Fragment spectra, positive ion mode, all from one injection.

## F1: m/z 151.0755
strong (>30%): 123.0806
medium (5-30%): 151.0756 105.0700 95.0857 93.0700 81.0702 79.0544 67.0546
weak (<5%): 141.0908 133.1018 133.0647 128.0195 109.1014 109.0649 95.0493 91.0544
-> The ion is C9H11O2+. It comes off at 2.3 min.
Annotated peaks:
  m/z 67.0546 C5H7+ (loss of C4H4O2)
  m/z 79.0544 C6H7+ (loss of C3H4O2)
  m/z 81.0702 C6H9+ (loss of C3H2O2)
  m/z 93.0700 C7H9+ (loss of C2H2O2)
  m/z 95.0857 C7H11+ (loss of C2O2)
  m/z 105.0700 C8H9+ (loss of CH2O2)
  m/z 109.0649 C7H9O+ (loss of C2H2O)
  m/z 151.0756 C9H11O2+ precursor

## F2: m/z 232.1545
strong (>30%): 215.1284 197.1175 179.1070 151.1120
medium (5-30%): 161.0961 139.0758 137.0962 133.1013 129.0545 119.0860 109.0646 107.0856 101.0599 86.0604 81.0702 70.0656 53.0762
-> The ion is C11H22NO4+. It comes off at 2.3 min.
Annotated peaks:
  m/z 81.0702 C6H9+ (loss of C5H13NO4)
  m/z 101.0599 C5H9O2+ (loss of C6H13NO2)
  m/z 107.0856 C8H11+ (loss of C3H11NO4)
  m/z 109.0646 C7H9O+ (loss of C4H13NO3)
  m/z 119.0860 C9H11+ (loss of C2H11NO4)
  m/z 129.0545 C6H9O3+ (loss of C5H13NO)
  m/z 133.1013 C10H13+ (loss of CH9NO4)
  m/z 137.0962 C9H13O+ (loss of C2H9NO3)
  m/z 139.0758 C8H11O2+ (loss of C3H11NO2)
  m/z 151.1120 C10H15O+ (loss of CH7NO3)
  m/z 161.0961 C11H13O+ (loss of H9NO3)
  m/z 179.1070 C11H15O2+ (loss of 2 H2O + NH3)
  m/z 197.1175 C11H17O3+ (loss of H2O + NH3)
  m/z 215.1284 C11H19O4+ (loss of NH3)

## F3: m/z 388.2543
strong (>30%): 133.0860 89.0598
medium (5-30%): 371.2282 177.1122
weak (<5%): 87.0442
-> C16H34O9, seen as [M+NH4]+; assigned to Octaethylene glycol, OCCOCCOCCOCCOCCOCCOCCOCCO. It comes off at 2.3 min.
Possible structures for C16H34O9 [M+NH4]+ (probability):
  Octaethylene glycol, OCCOCCOCCOCCOCCOCCOCCOCCO (90%)
  other (10%)
Annotated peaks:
  m/z 87.0442 C4H7O2+
  m/z 89.0598 C4H9O2+
  m/z 133.0860 C6H13O3+
  m/z 177.1122 C8H17O4+
  m/z 371.2282 C16H35O9+ (loss of NH3)

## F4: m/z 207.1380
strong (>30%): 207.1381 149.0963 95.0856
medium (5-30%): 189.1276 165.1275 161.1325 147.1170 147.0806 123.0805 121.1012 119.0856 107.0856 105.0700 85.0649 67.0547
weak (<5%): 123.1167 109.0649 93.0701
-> The ion is C13H19O2+. It comes off at 2.3 min.
Annotated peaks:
  m/z 67.0547 C5H7+ (loss of C8H12O2)
  m/z 85.0649 C5H9O+ (loss of C8H10O)
  m/z 93.0701 C7H9+ (loss of C6H10O2)
  m/z 95.0856 C7H11+ (loss of C6H8O2)
  m/z 105.0700 C8H9+ (loss of C5H10O2)
  m/z 107.0856 C8H11+ (loss of C5H8O2)
  m/z 109.0649 C7H9O+ (loss of C6H10O)
  m/z 119.0856 C9H11+ (loss of C4H8O2)
  m/z 121.1012 C9H13+ (loss of C4H6O2)
  m/z 123.1167 C9H15+ (loss of C4H4O2)
  m/z 147.0806 C10H11O+ (loss of C3H8O)
  m/z 147.1170 C11H15+ (loss of C2H4O2)
  m/z 149.0963 C10H13O+ (loss of C3H6O)
  m/z 161.1325 C12H17+ (loss of CH2O2)
  m/z 165.1275 C11H17O+ (loss of C2H2O)
  m/z 189.1276 C13H17O+ (loss of H2O)
  m/z 207.1381 C13H19O2+ precursor

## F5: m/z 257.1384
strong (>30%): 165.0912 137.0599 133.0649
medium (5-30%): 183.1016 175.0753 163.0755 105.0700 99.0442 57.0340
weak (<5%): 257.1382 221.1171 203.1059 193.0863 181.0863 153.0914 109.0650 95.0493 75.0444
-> Ion C13H21O5+, likely [M+H]+ of C13H20O5; structure open. It comes off at 2.3 min.
Possible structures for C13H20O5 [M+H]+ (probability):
  2-[4-(3-Hydroxypropyl)-2-methoxyphenoxy]-1,3-propanediol, COc1cc(CCCO)ccc1OC(CO)CO (18%)
  other (82%)
Annotated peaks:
  m/z 57.0340 C3H5O+
  m/z 99.0442 C5H7O2+ (loss of C8H14O3)
  m/z 105.0700 C8H9+ (loss of C5H12O5)
  m/z 133.0649 C9H9O+ (loss of C4H12O4)
  m/z 137.0599 C8H9O2+ (loss of C5H12O3)
  m/z 163.0755 C10H11O2+ (loss of C3H10O3)
  m/z 165.0912 C10H13O2+ (loss of C3H8O3)
  m/z 175.0753 C11H11O2+ (loss of C2H10O3)
  m/z 183.1016 C10H15O3+ (loss of C3H6O2)
  m/z 193.0863 C11H13O3+ (loss of C2H8O2)
  m/z 203.1059 C13H15O2+ (loss of 3 H2O)
  m/z 221.1171 C13H17O3+ (loss of 2 H2O)
  m/z 257.1382 C13H21O5+ precursor

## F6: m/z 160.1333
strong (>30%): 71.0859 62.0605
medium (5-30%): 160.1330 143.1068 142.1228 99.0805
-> The ion is C8H18NO2+. It comes off at 2.3 min.
Annotated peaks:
  m/z 62.0605 C2H8NO+ (loss of C6H10O)
  m/z 71.0859 C5H11+ (loss of C3H7NO2)
  m/z 99.0805 C6H11O+ (loss of C2H7NO)
  m/z 142.1228 C8H16NO+ (loss of H2O)
  m/z 143.1068 C8H15O2+ (loss of NH3)
  m/z 160.1330 C8H18NO2+ precursor

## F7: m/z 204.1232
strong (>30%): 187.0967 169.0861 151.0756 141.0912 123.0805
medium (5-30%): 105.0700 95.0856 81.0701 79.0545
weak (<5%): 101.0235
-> The ion is C9H18NO4+. It comes off at 2.3 min.
Annotated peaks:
  m/z 79.0545 C6H7+ (loss of C3H11NO4)
  m/z 81.0701 C6H9+ (loss of C3H9NO4)
  m/z 95.0856 C7H11+ (loss of C2H7NO4)
  m/z 105.0700 C8H9+ (loss of CH9NO4)
  m/z 141.0912 C8H13O2+ (loss of CH5NO2)
  m/z 151.0756 C9H11O2+ (loss of 2 H2O + NH3)
  m/z 169.0861 C9H13O3+ (loss of H2O + NH3)
  m/z 187.0967 C9H15O4+ (loss of NH3)

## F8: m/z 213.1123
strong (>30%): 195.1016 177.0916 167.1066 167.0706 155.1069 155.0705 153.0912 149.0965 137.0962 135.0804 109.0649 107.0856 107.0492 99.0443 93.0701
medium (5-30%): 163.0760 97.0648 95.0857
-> The ion is C11H17O4+. It comes off at 2.3 min.
Annotated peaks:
  m/z 93.0701 C7H9+ (loss of C4H8O4)
  m/z 95.0857 C7H11+ (loss of C4H6O4)
  m/z 97.0648 C6H9O+ (loss of C5H8O3)
  m/z 99.0443 C5H7O2+ (loss of C6H10O2)
  m/z 107.0492 C7H7O+ (loss of C4H10O3)
  m/z 107.0856 C8H11+ (loss of C3H6O4)
  m/z 109.0649 C7H9O+ (loss of C4H8O3)
  m/z 135.0804 C9H11O+ (loss of C2H6O3)
  m/z 137.0962 C9H13O+ (loss of C2H4O3)
  m/z 149.0965 C10H13O+ (loss of CH2O2 + H2O)
  m/z 153.0912 C9H13O2+ (loss of C2H4O2)
  m/z 155.0705 C8H11O3+ (loss of C3H6O)
  m/z 155.1069 C9H15O2+ (loss of C2H2O2)
  m/z 163.0760 C10H11O2+ (loss of CH6O2)
  m/z 167.0706 C9H11O3+ (loss of C2H6O)
  m/z 167.1066 C10H15O2+ (loss of CH2O2)
  m/z 177.0916 C11H13O2+ (loss of 2 H2O)
  m/z 195.1016 C11H15O3+ (loss of H2O)

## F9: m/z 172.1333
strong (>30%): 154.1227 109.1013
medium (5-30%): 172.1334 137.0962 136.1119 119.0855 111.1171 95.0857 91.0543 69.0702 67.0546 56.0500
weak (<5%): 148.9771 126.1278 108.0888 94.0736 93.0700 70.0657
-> Ion C9H18NO2+, likely [M+H]+ of C9H17NO2; structure open. It comes off at 2.3 min.
Annotated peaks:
  m/z 56.0500 C3H6N+ (loss of C6H12O2)
  m/z 67.0546 C5H7+ (loss of C4H11NO2)
  m/z 69.0702 C5H9+ (loss of C4H9NO2)
  m/z 91.0543 C7H7+ (loss of C2H11NO2)
  m/z 93.0700 C7H9+ (loss of C2H9NO2)
  m/z 95.0857 C7H11+ (loss of C2H7NO2)
  m/z 109.1013 C8H13+ (loss of CH5NO2)
  m/z 111.1171 C8H15+ (loss of CH3NO2)
  m/z 119.0855 C9H11+ (loss of 2 H2O + NH3)
  m/z 136.1119 C9H14N+ (loss of 2 H2O)
  m/z 137.0962 C9H13O+ (loss of H2O + NH3)
  m/z 154.1227 C9H16NO+ (loss of H2O)
  m/z 172.1334 C9H18NO2+ precursor

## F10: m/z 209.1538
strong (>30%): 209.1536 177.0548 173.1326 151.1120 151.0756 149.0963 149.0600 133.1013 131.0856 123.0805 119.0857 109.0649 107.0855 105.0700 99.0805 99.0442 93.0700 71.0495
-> The ion is C13H21O2+. It comes off at 2.4 min.
Annotated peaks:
  m/z 71.0495 C4H7O+ (loss of C9H14O)
  m/z 93.0700 C7H9+ (loss of C6H12O2)
  m/z 99.0442 C5H7O2+ (loss of C8H14)
  m/z 99.0805 C6H11O+ (loss of C7H10O)
  m/z 105.0700 C8H9+ (loss of C5H12O2)
  m/z 107.0855 C8H11+ (loss of C5H10O2)
  m/z 109.0649 C7H9O+ (loss of C6H12O)
  m/z 119.0857 C9H11+ (loss of C4H10O2)
  m/z 131.0856 C10H11+ (loss of C3H10O2)
  m/z 133.1013 C10H13+ (loss of C3H8O2)
  m/z 149.0963 C10H13O+ (loss of C3H8O)
  m/z 151.0756 C9H11O2+ (loss of C4H10)
  m/z 151.1120 C10H15O+ (loss of C3H6O)
  m/z 173.1326 C13H17+ (loss of 2 H2O)
  m/z 209.1536 C13H21O2+ precursor

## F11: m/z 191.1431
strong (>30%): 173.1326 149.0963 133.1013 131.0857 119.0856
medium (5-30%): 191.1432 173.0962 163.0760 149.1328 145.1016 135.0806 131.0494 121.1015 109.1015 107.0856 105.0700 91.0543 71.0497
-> The ion is C13H19O+. It comes off at 2.4 min.
Annotated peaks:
  m/z 71.0497 C4H7O+ (loss of C9H12)
  m/z 91.0543 C7H7+ (loss of C6H12O)
  m/z 105.0700 C8H9+ (loss of C5H10O)
  m/z 107.0856 C8H11+ (loss of C5H8O)
  m/z 109.1015 C8H13+ (loss of C5H6O)
  m/z 119.0856 C9H11+ (loss of C4H8O)
  m/z 121.1015 C9H13+ (loss of C4H6O)
  m/z 131.0857 C10H11+ (loss of C3H8O)
  m/z 133.1013 C10H13+ (loss of C3H6O)
  m/z 135.0806 C9H11O+ (loss of C4H8)
  m/z 145.1016 C11H13+ (loss of C2H6O)
  m/z 149.0963 C10H13O+ (loss of C3H6)
  m/z 149.1328 C11H17+ (loss of C2H2O)
  m/z 173.1326 C13H17+ (loss of H2O)
  m/z 191.1432 C13H19O+ precursor

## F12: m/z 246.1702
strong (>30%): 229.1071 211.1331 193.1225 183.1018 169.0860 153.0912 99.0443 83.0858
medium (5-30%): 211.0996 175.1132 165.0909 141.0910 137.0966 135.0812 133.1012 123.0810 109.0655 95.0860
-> Ion C12H24NO4+, likely [M+NH4]+ of C12H20O4; structure open. It comes off at 2.4 min.
Annotated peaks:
  m/z 83.0858 C6H11+ (loss of C6H13NO4)
  m/z 95.0860 C7H11+ (loss of C5H13NO4)
  m/z 99.0443 C5H7O2+ (loss of C7H17NO2)
  m/z 109.0655 C7H9O+ (loss of C5H15NO3)
  m/z 133.1012 C10H13+ (loss of C2H11NO4)
  m/z 135.0812 C9H11O+ (loss of C3H13NO3)
  m/z 137.0966 C9H13O+ (loss of C3H11NO3)
  m/z 141.0910 C8H13O2+ (loss of C4H11NO2)
  m/z 153.0912 C9H13O2+ (loss of C3H11NO2)
  m/z 165.0909 C10H13O2+ (loss of C2H11NO2)
  m/z 169.0860 C9H13O3+ (loss of C3H11NO)
  m/z 183.1018 C10H15O3+ (loss of C2H9NO)
  m/z 193.1225 C12H17O2+ (loss of 2 H2O + NH3)
  m/z 211.1331 C12H19O3+ (loss of H2O + NH3)

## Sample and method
Organism: Homo sapiens
Mass spectrometer: Q Exactive
Study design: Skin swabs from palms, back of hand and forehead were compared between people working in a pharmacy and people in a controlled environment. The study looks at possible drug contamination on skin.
Material: skin swab
Dataset: Pharm vs Control Skin study
